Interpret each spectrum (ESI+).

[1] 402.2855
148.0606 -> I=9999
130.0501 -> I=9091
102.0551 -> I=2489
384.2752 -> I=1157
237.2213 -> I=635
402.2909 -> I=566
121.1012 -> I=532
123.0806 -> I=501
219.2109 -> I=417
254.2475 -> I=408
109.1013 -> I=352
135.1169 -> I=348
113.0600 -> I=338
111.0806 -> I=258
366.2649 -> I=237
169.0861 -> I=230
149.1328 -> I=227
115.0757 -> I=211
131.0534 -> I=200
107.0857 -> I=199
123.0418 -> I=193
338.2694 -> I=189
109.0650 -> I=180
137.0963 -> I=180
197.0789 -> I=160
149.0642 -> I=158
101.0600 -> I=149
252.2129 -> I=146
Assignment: Ion C21H40NO6+, likely [M+H]+ of C21H39NO6; structure open. Likely class: Carboxylic acids and derivatives. Estimated probability 0.95. RT 7.3 min.
Peak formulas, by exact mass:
m/z 102.0551 C4H8NO2+
m/z 121.1012 C9H13+
m/z 123.0806 C8H11O+
m/z 130.0501 C5H8NO3+
m/z 148.0606 C5H10NO4+
m/z 219.2109 C16H27+
m/z 237.2213 C16H29O+
m/z 254.2475 C16H32NO+
m/z 384.2752 C21H38NO5+ loss of H2O
Candidates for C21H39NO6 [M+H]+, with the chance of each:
0.11 3-hydroxyhexadecanoyl glutamic acid, CCCCCCCCCCCCCC(O)CC(=O)NC(CCC(=O)O)C(=O)O (in silico)
0.09 2-(16-hydroxyhexadecanoylamino)pentanedioic acid, O=C(O)CCC(NC(=O)CCCCCCCCCCCCCCCO)C(=O)O
0.80 none of these

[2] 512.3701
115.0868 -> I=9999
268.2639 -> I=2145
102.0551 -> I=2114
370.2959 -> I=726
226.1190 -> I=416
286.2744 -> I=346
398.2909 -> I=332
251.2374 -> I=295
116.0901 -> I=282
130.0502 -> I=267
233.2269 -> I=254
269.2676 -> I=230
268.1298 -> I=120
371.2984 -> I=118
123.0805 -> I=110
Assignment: Ion C27H50N3O6+, likely [M+H]+ of C27H49N3O6; structure open. Likely class: Carboxylic acids and derivatives. Estimated probability 0.91. RT 7.3 min.
Peak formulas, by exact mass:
m/z 102.0551 C4H8NO2+
m/z 115.0868 C5H11N2O+
m/z 226.1190 C10H16N3O3+
m/z 268.2639 C17H34NO+
m/z 370.2959 C21H40NO4+
Candidates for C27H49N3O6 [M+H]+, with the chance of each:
0.06 CCCCCCCCCCCCCCC(O)CC(=O)NC(CCC(=O)O)C(=O)N1CCCC1C(N)=O (in silico)
0.04 CCCCCCCCCCCCCCC(O)CC(=O)NC(CCC(=O)O)C(=O)NC1CCCNC1=O (in silico)
0.90 none of these

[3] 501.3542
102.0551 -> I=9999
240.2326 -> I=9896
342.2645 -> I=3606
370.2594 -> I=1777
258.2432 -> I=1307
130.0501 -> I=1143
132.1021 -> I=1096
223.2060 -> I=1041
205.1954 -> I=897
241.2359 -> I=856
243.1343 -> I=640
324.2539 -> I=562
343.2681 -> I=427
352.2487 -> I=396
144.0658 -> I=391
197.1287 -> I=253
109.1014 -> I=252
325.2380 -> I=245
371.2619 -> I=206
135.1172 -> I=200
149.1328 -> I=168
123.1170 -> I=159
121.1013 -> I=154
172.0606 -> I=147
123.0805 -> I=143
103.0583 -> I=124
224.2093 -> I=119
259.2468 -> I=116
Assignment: Ion C26H49N2O7+, likely [M+H]+ of C26H48N2O7; structure open. Likely class: Carboxylic acids and derivatives. Estimated probability 0.95. RT 7.4 min.
Peak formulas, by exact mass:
m/z 102.0551 C4H8NO2+
m/z 130.0501 C5H8NO3+
m/z 132.1021 C6H14NO2+
m/z 205.1954 C15H25+
m/z 223.2060 C15H27O+
m/z 240.2326 C15H30NO+
m/z 243.1343 C11H19N2O4+
m/z 258.2432 C15H32NO2+
m/z 324.2539 C19H34NO3+
m/z 342.2645 C19H36NO4+
m/z 370.2594 C20H36NO5+

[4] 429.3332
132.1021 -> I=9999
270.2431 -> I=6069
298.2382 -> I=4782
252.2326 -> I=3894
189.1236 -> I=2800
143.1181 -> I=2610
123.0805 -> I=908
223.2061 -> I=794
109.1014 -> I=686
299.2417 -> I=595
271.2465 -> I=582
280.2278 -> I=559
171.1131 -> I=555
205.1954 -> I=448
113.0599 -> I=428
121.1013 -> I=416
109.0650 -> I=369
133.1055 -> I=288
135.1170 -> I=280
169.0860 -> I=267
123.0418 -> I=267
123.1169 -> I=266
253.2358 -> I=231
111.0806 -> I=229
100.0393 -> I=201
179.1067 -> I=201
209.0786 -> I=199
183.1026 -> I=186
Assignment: Ion C23H45N2O5+, likely [M+H]+ of C23H44N2O5; structure open. Likely class: Carboxylic acids and derivatives. Estimated probability 0.92. RT 7.5 min.
Peak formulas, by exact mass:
m/z 109.1014 C8H13+
m/z 113.0599 C6H9O2+
m/z 121.1013 C9H13+
m/z 123.0805 C8H11O+
m/z 132.1021 C6H14NO2+
m/z 143.1181 C7H15N2O+
m/z 171.1131 C8H15N2O2+
m/z 189.1236 C8H17N2O3+
m/z 205.1954 C15H25+
m/z 223.2061 C15H27O+
m/z 252.2326 C16H30NO+
m/z 270.2431 C16H32NO2+
m/z 280.2278 C17H30NO2+
m/z 298.2382 C17H32NO3+

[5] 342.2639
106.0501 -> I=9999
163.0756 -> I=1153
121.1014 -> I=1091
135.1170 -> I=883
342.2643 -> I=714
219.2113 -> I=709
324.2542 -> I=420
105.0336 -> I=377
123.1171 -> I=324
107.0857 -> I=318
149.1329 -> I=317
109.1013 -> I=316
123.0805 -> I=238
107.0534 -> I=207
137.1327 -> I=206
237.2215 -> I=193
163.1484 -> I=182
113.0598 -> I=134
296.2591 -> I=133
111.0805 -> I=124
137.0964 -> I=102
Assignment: Tentative composition C19H36NO4+. This ion alone may not settle the call. Estimated probability 0.79. RT 7.5 min.
Peak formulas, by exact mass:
m/z 106.0501 C3H8NO3+
m/z 121.1014 C9H13+
m/z 135.1170 C10H15+
m/z 163.0756 C10H11O2+
m/z 219.2113 C16H27+
m/z 324.2542 C19H34NO3+ loss of H2O
m/z 342.2643 C19H36NO4+ (precursor)

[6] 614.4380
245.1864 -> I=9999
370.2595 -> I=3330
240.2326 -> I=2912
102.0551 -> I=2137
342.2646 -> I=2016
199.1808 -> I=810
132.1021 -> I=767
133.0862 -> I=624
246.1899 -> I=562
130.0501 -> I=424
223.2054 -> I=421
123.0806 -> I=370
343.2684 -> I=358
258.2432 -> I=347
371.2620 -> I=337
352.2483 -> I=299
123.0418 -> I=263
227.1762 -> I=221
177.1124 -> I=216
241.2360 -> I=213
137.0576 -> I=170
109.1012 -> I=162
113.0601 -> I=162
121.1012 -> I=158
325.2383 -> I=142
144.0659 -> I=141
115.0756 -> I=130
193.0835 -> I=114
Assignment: Ion C32H60N3O8+, likely [M+H]+ of C32H59N3O8; structure open. Estimated probability 0.99. RT 7.6 min.
Peak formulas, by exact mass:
m/z 102.0551 C4H8NO2+
m/z 130.0501 C5H8NO3+
m/z 132.1021 C6H14NO2+
m/z 199.1808 C11H23N2O+
m/z 223.2054 C15H27O+
m/z 240.2326 C15H30NO+
m/z 245.1864 C12H25N2O3+
m/z 342.2646 C19H36NO4+
m/z 370.2595 C20H36NO5+

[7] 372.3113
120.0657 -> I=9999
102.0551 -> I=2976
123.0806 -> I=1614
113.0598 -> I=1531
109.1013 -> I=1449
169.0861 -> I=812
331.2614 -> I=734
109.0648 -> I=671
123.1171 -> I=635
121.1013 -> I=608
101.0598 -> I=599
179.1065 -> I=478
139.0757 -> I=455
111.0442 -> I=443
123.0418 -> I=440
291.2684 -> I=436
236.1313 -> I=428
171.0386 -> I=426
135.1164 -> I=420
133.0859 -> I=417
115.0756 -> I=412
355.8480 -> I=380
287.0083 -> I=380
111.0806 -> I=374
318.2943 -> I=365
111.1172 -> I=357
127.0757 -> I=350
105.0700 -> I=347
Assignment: Ion formula C21H42NO4+; adduct and structure open. Likely class: Carboxylic acids and derivatives. Estimated probability 1.00. RT 8.1 min.
Peak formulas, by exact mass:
m/z 101.0598 C5H9O2+
m/z 102.0551 C4H8NO2+
m/z 109.0648 C7H9O+
m/z 109.1013 C8H13+
m/z 111.0442 C6H7O2+
m/z 113.0598 C6H9O2+
m/z 115.0756 C6H11O2+
m/z 121.1013 C9H13+
m/z 123.0806 C8H11O+
m/z 123.1171 C9H15+
m/z 135.1164 C10H15+
m/z 139.0757 C8H11O2+
m/z 169.0861 C9H13O3+
m/z 179.1065 C11H15O2+
m/z 291.2684 C20H35O+ loss of CH7NO3

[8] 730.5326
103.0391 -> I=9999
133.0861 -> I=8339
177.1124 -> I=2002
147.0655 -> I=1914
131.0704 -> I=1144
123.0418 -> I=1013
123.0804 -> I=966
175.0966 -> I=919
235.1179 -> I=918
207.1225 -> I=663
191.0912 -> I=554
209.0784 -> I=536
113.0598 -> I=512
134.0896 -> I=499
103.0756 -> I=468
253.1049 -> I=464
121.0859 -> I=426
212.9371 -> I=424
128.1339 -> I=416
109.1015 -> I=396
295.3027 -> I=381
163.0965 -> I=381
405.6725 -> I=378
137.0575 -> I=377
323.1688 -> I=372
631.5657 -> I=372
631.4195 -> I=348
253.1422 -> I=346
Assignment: Ion C36H76NO13+, likely [M+NH4]+ of C36H72O13; structure open. Likely class: Carboxylic acids and derivatives. Estimated probability 0.95. RT 8.2 min.
Peak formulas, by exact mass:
m/z 103.0391 C4H7O3+
m/z 103.0756 C5H11O2+
m/z 113.0598 C6H9O2+
m/z 121.0859 C5H13O3+
m/z 123.0804 C8H11O+
m/z 131.0704 C6H11O3+
m/z 133.0861 C6H13O3+
m/z 147.0655 C6H11O4+
m/z 175.0966 C8H15O4+
m/z 177.1124 C8H17O4+
m/z 191.0912 C8H15O5+
m/z 207.1225 C9H19O5+
m/z 235.1179 C10H19O6+
Candidates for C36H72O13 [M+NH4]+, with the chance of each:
0.34 CCCCCCCCCCCCCCOCCOCCOCCOCCOCCOCCOCCOCCOCCOCCOCC(=O)O
0.16 CCCCCCCCCCOCCOCCOCCOCCOCCOCCOCCOCCOCCOCCOCC(=O)OC(C)(C)C
0.03 CCCCCCCCCCCCCCOC(=O)COCCOCCOCCOCCOCCOCCOCCOCCOCCOCCO (in silico)
0.47 none of these

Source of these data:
Source: Bacillus sp. BK100
Instrument: Q Exactive
Preparation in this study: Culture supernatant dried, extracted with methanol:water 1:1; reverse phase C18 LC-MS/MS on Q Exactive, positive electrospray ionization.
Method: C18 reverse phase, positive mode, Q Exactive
Medium: R2A
Material: culture supernatant
Strain: Bacillus sp. BK100
Extract: methanol-water (1:1)
Dataset: Populus trees 153 microbial isolates
Accession: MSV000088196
